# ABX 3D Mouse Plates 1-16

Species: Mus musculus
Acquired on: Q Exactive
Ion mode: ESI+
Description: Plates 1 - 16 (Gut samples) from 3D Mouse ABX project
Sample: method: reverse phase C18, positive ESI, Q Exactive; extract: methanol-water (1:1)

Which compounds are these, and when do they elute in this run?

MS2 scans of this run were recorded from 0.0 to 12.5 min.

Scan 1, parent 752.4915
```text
- 70.0655 / 100% (C4H8N+)
- 72.0812 / 13% (C4H10N+)
- 84.0447 / 5% (C4H6NO+)
- 84.0811 / 11% (C5H10N+)
- 86.0967 / 56% (C5H12N+)
- 110.0717 / 10% (C5H8N3+)
- 129.1027 / 11% (C6H13N2O+)
- 157.0975 / 10% (C7H13N2O2+)
- 183.1496 / 38% (C10H19N2O+)
- 185.0928 / 9% (C8H13N2O3+)
- 199.1811 / 7% (C11H23N2O+)
- 201.1238 / 5% (C9H17N2O3+)
- 211.1443 / 28% (C11H19N2O2+)
- 227.1765 / 7% (C12H23N2O2+)
- 229.1551 / 44% (C11H21N2O3+)
- 280.1653 / 15% (C14H22N3O3+)
- 298.1761 / 32% (C14H24N3O4+)
- 316.1873 / 12% (C14H26N3O5+)
- 393.2498 / 4%
- 411.2614 / 4% (C20H35N4O5+)
- 524.3445 / 5% (C26H46N5O6+)
- 526.3262 / 8%
```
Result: Ion C37H66N7O9+, likely [M+H]+ of C37H65N7O9; structure open. Class: Polypeptides. Estimated probability 0.93. Retention time: 3.7 min.

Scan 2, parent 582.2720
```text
- 56.0500 / 27% (C3H6N+)
- 70.0656 / 100% (C4H8N+)
- 72.0813 / 35% (C4H10N+)
- 74.0606 / 6% (C3H8NO+)
- 84.0448 / 52% (C4H6NO+)
- 84.0811 / 22% (C5H10N+)
- 86.0965 / 33% (C5H12N+)
- 95.0606 / 7% (C5H7N2+)
- 102.0550 / 31% (C4H8NO2+)
- 104.0531 / 73% (C4H10NS+)
- 110.0715 / 19% (C5H8N3+)
- 112.0873 / 23% (C5H10N3+)
- 113.0709 / 20% (C5H9N2O+)
- 115.0865 / 32% (C5H11N2O+)
- 120.0811 / 19% (C8H10N+)
- 129.0660 / 17% (C5H9N2O2+)
- 129.1026 / 24% (C6H13N2O+)
- 138.0665 / 5% (C6H8N3O+)
- 140.0824 / 16% (C6H10N3O+)
- 166.0869 / 7%
- 175.1194 / 6% (C6H15N4O2+)
- 181.0975 / 10% (C9H13N2O2+)
- 206.0940 / 8%
- 209.0933 / 10% (C10H13N2O3+)
- 226.1184 / 9% (C10H16N3O3+)
- 227.1035 / 6%
- 243.1283 / 10% (C10H19N4OS+)
- 251.1148 / 49% (C11H15N4O3+)
- 269.1243 / 70% (C11H17N4O4+)
- 286.1518 / 41% (C11H20N5O4+)
- 297.1292 / 5%
- 304.1614 / 17% (C11H22N5O5+)
- 306.1594 / 9% (C11H24N5O3S+)
- 435.2037 / 22%
- 453.2316 / 9%
- 582.2740 / 78% (C25H40N7O7S+ (precursor))
```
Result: Ion C25H40N7O7S+, likely [M+H]+ of C25H39N7O7S; structure open. Class: Polypeptides. Estimated probability 0.99. Retention time: 2.3 min.
Candidates for C25H39N7O7S [M+H]+, with the chance of each: 0.23 CSCCC(NC(=O)C(CCCNC(=N)N)NC(=O)C(N)CCC(=O)O)C(=O)NC(Cc1ccccc1)C(=O)O (in silico); 0.77 none of these

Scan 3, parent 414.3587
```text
- 60.0813 / 13% (C3H10N+)
- 85.0286 / 100% (C4H5O2+)
- 414.3594 / 36% (C24H48NO4+ (precursor))
```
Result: Fragments are those of a acylcarnitine. Mass fits CAR 17:0, C24H47NO4, as [M+H]+. Retention time: 6.8 min.

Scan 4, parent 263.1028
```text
- 70.0291 / 8% (C3H4NO+)
- 91.0544 / 41% (C7H7+)
- 103.0544 / 9% (C8H7+)
- 120.0809 / 14% (C8H10N+)
- 130.0658 / 8% (C9H8N+)
- 131.0495 / 17% (C9H7O+)
- 157.0652 / 10% (C11H9O+)
- 172.0760 / 19% (C11H10NO+ (loss of C2H5NO3))
- 175.0869 / 70% (C10H11N2O+ (loss of C3H4O3))
- 182.0602 / 27% (C12H8NO+ (loss of CH7NO3))
- 200.0709 / 100% (C12H10NO2+ (loss of CH5NO2))
- 203.0821 / 7% (C11H11N2O2+ (loss of C2H4O2))
- 221.0918 / 15% (C11H13N2O3+ (loss of C2H2O))
- 246.0764 / 12% (C13H12NO4+ (loss of NH3))
```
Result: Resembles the [M+H-H2O]+ spectrum of Aspartame (COC(=O)C(Cc1ccccc1)N=C(O)C(N)CC(=O)O, m/z 277.1183); the precursor differs by -CH2. That gives C13H15N2O4+. The link is tentative. Retention time: 0.7 min.

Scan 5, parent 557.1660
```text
- 86.0966 / 4%
- 145.0285 / 26% (C9H5O2+)
- 169.0499 / 13% (C8H9O4+)
- 177.0549 / 100% (C10H9O3+)
```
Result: Ion formula C28H29O12+; adduct and structure open. Class: Cinnamic acids and derivatives. Estimated probability 0.91. Retention time: 4.8 min.

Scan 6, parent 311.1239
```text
- 70.0656 / 27%
- 72.0812 / 12%
- 78.0176 / 5%
- 83.0606 / 32% (C4H7N2+)
- 84.0447 / 52% (C4H6NO+)
- 84.0810 / 27% (C5H10N+)
- 86.0968 / 8% (C5H12N+)
- 101.0713 / 6% (C4H9N2O+)
- 102.0552 / 8% (C4H8NO2+ from *C(N)CCC(=O)O)
- 110.0714 / 9%
- 116.0712 / 5% (C5H10NO2+)
- 119.0497 / 5% (C8H7O+)
- 120.0809 / 14% (C8H10N+ phenylalanine immonium)
- 129.1027 / 10% (C6H13N2O+)
- 136.0760 / 100% (C8H10NO+ tyrosine immonium)
- 137.0791 / 10%
- 153.0662 / 7% (C7H9N2O2+)
- 165.0551 / 34% (C9H9O3+ from *C(Cc1ccc(O)cc1)C(=O)O)
- 182.0816 / 69% (C9H12NO3+ from *NC(Cc1ccc(O)cc1)C(=O)O)
- 202.0870 / 8% (C12H12NO2+)
- 213.1237 / 16% (C10H17N2O3+ (loss of C4H2O3))
- 247.1077 / 56% (C13H15N2O3+ (loss of CH2O2 + H2O))
- 248.1114 / 6%
- 292.1293 / 32%
- 293.1094 / 27%
```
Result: Neutral formula C14H18N2O6 ([M+H]+); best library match alpha-Glutamyl-Tyrosine, SMILES Oc1ccc(CC(NC(=O)C(N)CCC(=O)O)C(=O)O)cc1. Retention time: 0.5 min.

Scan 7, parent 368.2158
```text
- 70.0654 / 13% (C4H8N+)
- 71.0689 / 1%
- 72.0811 / 9% (C4H10N+)
- 84.0810 / 2% (C5H10N+)
- 86.0966 / 13% (C5H12N+)
- 98.0244 / 1% (C4H4NO2+)
- 110.0711 / 2% (C5H8N3+)
- 120.0808 / 6% (C8H10N+)
- 129.1022 / 6% (C6H13N2O+)
- 168.1002 / 2% (C7H15NNaO2+)
- 251.1380 / 1% (C11H20N2NaO3+)
- 324.1895 / 15% (C14H27N3NaO4+ (loss of C2H4O))
- 350.2050 / 4% (C16H29N3NaO4+ (loss of H2O))
- 368.2164 / 100% (C16H31N3NaO5+ (precursor))
```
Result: Ion C16H31N3NaO5+, likely [M+Na]+ of C16H31N3O5; structure open. Estimated probability 0.91. Retention time: 3.0 min.

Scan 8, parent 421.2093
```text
- 60.0450 / 6% (C2H6NO+)
- 62.9343 / 4%
- 70.0655 / 100% (C4H8N+)
- 72.0812 / 19% (C4H10N+)
- 84.0810 / 7% (C5H10N+)
- 86.0966 / 33% (C5H12N+)
- 129.1026 / 18% (C6H13N2O+)
- 136.0760 / 16% (C8H10NO+)
- 140.9371 / 5%
- 141.1025 / 65% (C7H13N2O+)
- 169.0975 / 77% (C8H13N2O2+)
- 182.0816 / 30% (C9H12NO3+)
- 186.1678 / 6%
- 189.0862 / 4%
- 240.1353 / 10% (C11H18N3O3+)
- 322.1526 / 4%
- 388.4299 / 5%
```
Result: Ion C20H29N4O6+, likely [M+H]+ of C20H28N4O6; structure open. Estimated probability 0.98. Retention time: 0.7 min.
Candidates for C20H28N4O6 [M+H]+, with the chance of each: 0.22 CC(NC(=O)C(C)NC(=O)C1CCCN1)C(=O)NC(Cc1ccc(O)cc1)C(=O)O (in silico); 0.78 none of these

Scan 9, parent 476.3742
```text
- 60.0813 / 10% (C3H10N+)
- 67.0548 / 21% (C5H7+)
- 69.0702 / 9% (C5H9+)
- 71.9122 / 4%
- 81.0703 / 24% (C6H9+)
- 85.0286 / 100% (C4H5O2+)
- 86.9824 / 5%
- 93.0703 / 20% (C7H9+)
- 95.0858 / 26% (C7H11+)
- 107.0858 / 9% (C8H11+)
- 109.1016 / 9% (C8H13+)
- 125.0179 / 5%
- 144.1020 / 10% (C7H14NO2+)
- 154.9422 / 8%
- 172.9529 / 27%
- 179.8685 / 5%
- 210.9712 / 5%
- 225.2233 / 5%
- 228.9798 / 7%
- 393.9155 / 6%
- 476.3753 / 78% (C29H50NO4+ (precursor))
```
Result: Ion formula C29H50NO4+; adduct and structure open. Class: Fatty Acyls. Estimated probability 1.00. Retention time: 6.8 min.

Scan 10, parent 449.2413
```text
- 70.0656 / 100% (C4H8N+)
- 72.0811 / 13% (C4H10N+)
- 77.8700 / 5%
- 86.0968 / 40% (C5H12N+)
- 104.0530 / 11%
- 127.0863 / 7% (C6H11N2O+)
- 131.1182 / 5% (C6H15N2O+)
- 141.1026 / 8% (C7H13N2O+)
- 165.1934 / 6%
- 169.0968 / 11% (C8H13N2O2+)
- 169.1338 / 58% (C9H17N2O+)
- 182.0822 / 8% (C9H12NO3+)
- 197.1290 / 34% (C10H17N2O2+)
- 315.8949 / 6%
- 436.9303 / 7%
```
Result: Ion C22H33N4O6+, likely [M+H]+ of C22H32N4O6; structure open. Class: Polypeptides. Estimated probability 0.96. Retention time: 1.9 min.
Candidates for C22H32N4O6 [M+H]+, with the chance of each: 0.22 CC(NC(=O)C(NC(=O)C1CCCN1)C(C)C)C(=O)NC(Cc1ccc(O)cc1)C(=O)O (in silico); 0.78 none of these

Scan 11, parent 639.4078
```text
- 70.0655 / 100% (C4H8N+)
- 72.0812 / 27% (C4H10N+)
- 84.0447 / 10% (C4H6NO+)
- 84.0811 / 19% (C5H10N+)
- 86.0966 / 61% (C5H12N+)
- 110.0715 / 15% (C5H8N3+)
- 120.0810 / 10% (C8H10N+)
- 129.1024 / 24% (C6H13N2O+)
- 136.0760 / 8% (C8H10NO+)
- 183.1498 / 14% (C10H19N2O+)
- 211.1448 / 11% (C11H19N2O2+)
- 229.1553 / 14% (C11H21N2O3+)
- 298.1770 / 6% (C14H24N3O4+)
```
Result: Ion formula C31H55N6O8+; adduct and structure open. Estimated probability 0.93. Retention time: 3.4 min.

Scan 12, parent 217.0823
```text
- 60.0449 / 74% (C2H6NO+)
- 70.0656 / 29% (C4H8N+)
- 72.0812 / 9% (C4H10N+)
- 84.0446 / 24% (C4H6NO+)
- 85.0286 / 11% (C4H5O2+)
- 86.0966 / 9% (C5H12N+)
- 87.0557 / 31% (C3H7N2O+)
- 98.0604 / 8% (C5H8NO+)
- 102.0551 / 55% (C4H8NO2+)
- 105.0659 / 6% (C3H9N2O2+)
- 126.0553 / 100% (C6H8NO2+ (loss of C2H5NO3))
- 144.0658 / 35% (C6H10NO3+ (loss of C2H3NO2))
- 148.1320 / 5%
- 153.0668 / 6% (C7H9N2O2+ (loss of CH2O2 + H2O))
- 154.0500 / 46% (C7H8NO3+ (loss of CH5NO2))
- 157.0266 / 51%
- 171.0761 / 32% (C7H11N2O3+ (loss of CH2O2))
- 172.0779 / 22%
- 174.2169 / 5%
- 189.0872 / 33% (C7H13N2O4+ (loss of CO))
- 194.9440 / 6%
- 199.0130 / 6%
```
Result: Ion formula C8H13N2O5+; adduct and structure open. Estimated probability 0.94. Retention time: 0.8 min.

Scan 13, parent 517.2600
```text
- 70.0655 / 100% (C4H8N+)
- 72.0813 / 15% (C4H10N+)
- 84.0445 / 51% (C4H6NO+)
- 84.0812 / 39% (C5H10N+)
- 86.0967 / 95% (C5H12N+)
- 87.0551 / 8% (C3H7N2O+)
- 101.0712 / 39% (C4H9N2O+)
- 110.0711 / 8% (C5H8N3+)
- 115.0457 / 7%
- 129.0662 / 14% (C5H9N2O2+)
- 129.1024 / 71% (C6H13N2O+)
- 130.0503 / 32% (C5H8NO3+)
- 133.8915 / 7%
- 147.0771 / 43% (C5H11N2O3+)
- 159.1134 / 31% (C7H15N2O2+)
- 171.1135 / 9% (C8H15N2O2+)
- 175.1190 / 28% (C6H15N4O2+)
- 197.1289 / 29% (C10H17N2O2+)
- 201.1238 / 13% (C9H17N2O3+)
- 217.1181 / 57% (C9H17N2O4+)
- 225.1243 / 10% (C11H17N2O3+)
- 229.1206 / 7% (C11H13N6+)
- 240.0988 / 10% (C10H14N3O4+)
- 241.0825 / 10% (C10H13N2O5+)
- 257.1256 / 11% (C10H17N4O4+)
- 258.1089 / 15% (C10H16N3O5+)
- 260.1602 / 8% (C11H22N3O4+)
```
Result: Ion formula C21H37N6O9+; adduct and structure open. Estimated probability 0.94. Retention time: 0.5 min.

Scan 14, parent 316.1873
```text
- 60.0448 / 13% (C2H6NO+)
- 70.0655 / 100% (C4H8N+)
- 72.0812 / 6% (C4H10N+)
- 84.0812 / 6% (C5H10N+)
- 86.0967 / 60% (C5H12N+)
- 129.1028 / 8% (C6H13N2O+)
- 157.0974 / 53% (C7H13N2O2+)
- 176.0919 / 5% (C7H14NO4+)
- 185.0923 / 35% (C8H13N2O3+)
- 199.1798 / 6%
- 216.1242 / 14% (C10H18NO4+)
- 229.1553 / 54% (C11H21N2O3+ (loss of C3H5NO2))
- 316.1841 / 8% (C14H26N3O5+ (precursor))
```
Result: Ion C14H26N3O5+, likely [M+H]+ of C14H25N3O5; structure open. Estimated probability 0.99. Retention time: 1.2 min.
Candidates for C14H25N3O5 [M+H]+, with the chance of each: 0.50 Ser-Pro-Ile, CCC(C)C(NC(=O)C1CCCN1C(=O)C(N)CO)C(=O)O; 0.10 Ser-Pro-Leu, CC(C)CC(NC(=O)C1CCCN1C(=O)C(N)CO)C(=O)O; 0.40 none of these

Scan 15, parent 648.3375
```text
- 70.0655 / 100% (C4H8N+)
- 72.0811 / 8% (C4H10N+)
- 84.0447 / 10% (C4H6NO+)
- 84.0810 / 10% (C5H10N+)
- 86.0967 / 31% (C5H12N+)
- 110.0715 / 7% (C5H8N3+)
- 129.1026 / 10% (C6H13N2O+)
- 136.0757 / 7% (C8H10NO+)
- 141.1024 / 36% (C7H13N2O+)
- 169.0975 / 63% (C8H13N2O2+)
- 182.0820 / 12% (C9H12NO3+)
- 212.1033 / 7% (C9H14N3O3+)
- 228.1344 / 26% (C10H18N3O3+)
- 240.1348 / 25% (C11H18N3O3+)
- 253.1187 / 9% (C12H17N2O4+)
- 283.1382 / 7%
- 421.2088 / 24% (C20H29N4O6+)
- 450.2375 / 7%
```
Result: Ion C30H46N7O9+, likely [M+H]+ of C30H45N7O9; structure open. Class: Polypeptides. Estimated probability 0.92. Retention time: 2.5 min.
Candidates for C30H45N7O9 [M+H]+, with the chance of each: 0.15 CC(C)CC(N)C(=O)NC(CC(N)=O)C(=O)N1CCCC1C(=O)NC(C)C(=O)NC(C)C(=O)NC(Cc1ccc(O)cc1)C(=O)O (in silico); 0.85 none of these

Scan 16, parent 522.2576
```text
- 70.0656 / 100% (C4H8N+)
- 72.0812 / 17% (C4H10N+)
- 84.0448 / 10% (C4H6NO+)
- 84.0811 / 20% (C5H10N+)
- 86.0967 / 49% (C5H12N+)
- 101.0712 / 6% (C4H9N2O+)
- 102.0551 / 6% (C4H8NO2+)
- 110.0718 / 14% (C5H8N3+)
- 120.0811 / 88% (C8H10N+)
- 129.1027 / 24% (C6H13N2O+)
- 133.0607 / 13% (C4H9N2O3+)
- 215.1393 / 19% (C10H19N2O3+)
- 217.1187 / 71% (C9H17N2O4+)
- 280.1303 / 11% (C13H18N3O4+)
```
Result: Ion formula C24H36N5O8+; adduct and structure open. Class: Polypeptides. Estimated probability 0.99. Retention time: 2.4 min.

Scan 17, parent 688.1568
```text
- 88.0218 / 11% (C3H6NS+)
- 99.0552 / 6% (C4H7N2O+)
- 132.0481 / 8% (C5H10NOS+ from *CCC(=O)NCCS)
- 136.0620 / 29% (C5H6N5+ protonated adenine)
- 159.0590 / 12% (C6H11N2OS+)
- 261.1272 / 100%
- 348.0712 / 12%
```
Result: [M+H]+ of C21H35N7O13P2S: 3'-Dephosphocoenzyme A, CC(C)(COP(=O)(O)OP(=O)(O)OCC1OC(n2cnc3c(N)ncnc32)C(O)C1O)C(O)C(=O)NCCC(=O)NCCS. Class: Purine nucleotides. Estimated probability 0.99. Retention time: 0.5 min.
Candidates for C21H35N7O13P2S [M+H]+, with the chance of each: 0.99 3'-Dephosphocoenzyme A, CC(C)(COP(=O)(O)OP(=O)(O)OCC1OC(n2cnc3c(N)ncnc32)C(O)C1O)C(O)C(=O)NCCC(=O)NCCS; 0.01 none of these
